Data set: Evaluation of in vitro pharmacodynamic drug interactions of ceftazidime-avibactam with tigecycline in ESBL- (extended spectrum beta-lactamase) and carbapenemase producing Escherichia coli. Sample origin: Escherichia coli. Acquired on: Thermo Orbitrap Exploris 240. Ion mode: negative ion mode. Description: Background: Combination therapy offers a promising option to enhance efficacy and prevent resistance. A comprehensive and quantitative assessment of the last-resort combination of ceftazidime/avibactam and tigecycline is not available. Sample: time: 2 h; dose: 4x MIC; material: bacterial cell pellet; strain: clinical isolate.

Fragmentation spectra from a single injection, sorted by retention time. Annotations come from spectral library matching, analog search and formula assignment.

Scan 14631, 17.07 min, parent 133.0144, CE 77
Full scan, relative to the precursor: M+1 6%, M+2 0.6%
43.019 [131] C2H3O- (C2H2O4 lost), 71.014 [611] C3H3O2- (CH2O3 lost), 72.994 [121] C2HO3- (C2H4O2 lost), 89.024 [70] C3H5O3- (CO2 lost), 115.004 [999] C4H3O4- (H2O lost), 133.015 [396] C4H5O5- (precursor)
Annotation: [M-H]- of Malic acid (C4H6O5); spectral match. O=C(O)CC(O)C(=O)O Regioisomers cannot be ruled out by MS2.

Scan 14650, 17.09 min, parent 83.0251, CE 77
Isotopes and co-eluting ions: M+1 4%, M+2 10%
40.007 [76], 41.015 [336], 68.002 [76] C2N2O-•, 83.025 [999] C3H3N2O- (precursor)
Annotation: C3H3N2O-; most likely C3H4N2O as [M-H]-. No structure assigned. (p = 0.99).
Structure candidates for C3H4N2O [M-H]-, most likely first: N-cyanoacetamide, CC(=O)NC#N (0.43) | not listed (0.57)

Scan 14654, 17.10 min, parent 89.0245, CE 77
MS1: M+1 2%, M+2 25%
41.003 [86] C2HO- (CH4O2 lost), 41.958 [82], 43.019 [350] C2H3O- (CH2O2 lost), 81.084 [72], 82.063 [82], 89.025 [999] C3H5O3- (precursor)
Annotation: The ion is C3H5O3-. Class: Hydroxy acids and derivatives. (p = 0.99)

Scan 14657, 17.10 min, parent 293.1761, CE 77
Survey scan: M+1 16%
220.147 [508] C14H20O2-•, 221.155 [999] C14H21O2- (C3H4O2 lost), 236.106 [608] C13H16O4-•, 236.904 [95], 274.880 [450]
Annotation: The ion is C17H25O4-. (p = 1.00).
Structure candidates for C17H26O4 [M-H]-, most likely first: Embelin, CCCCCCCC=CCCc1c(O)c(O)cc(O)c1O (0.10) | not listed (0.90)

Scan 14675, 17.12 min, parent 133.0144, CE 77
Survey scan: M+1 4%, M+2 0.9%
43.019 [107] C2H3O- (C2H2O4 lost), 71.014 [562] C3H3O2- (CH2O3 lost), 72.993 [132] C2HO3- (C2H4O2 lost), 89.025 [65] C3H5O3- (CO2 lost), 115.004 [999] C4H3O4- (H2O lost), 133.015 [367] C4H5O5- (precursor)
Annotation: Putatively Malic acid (C4H6O5, [M-H]-): O=C(O)CC(O)C(=O)O
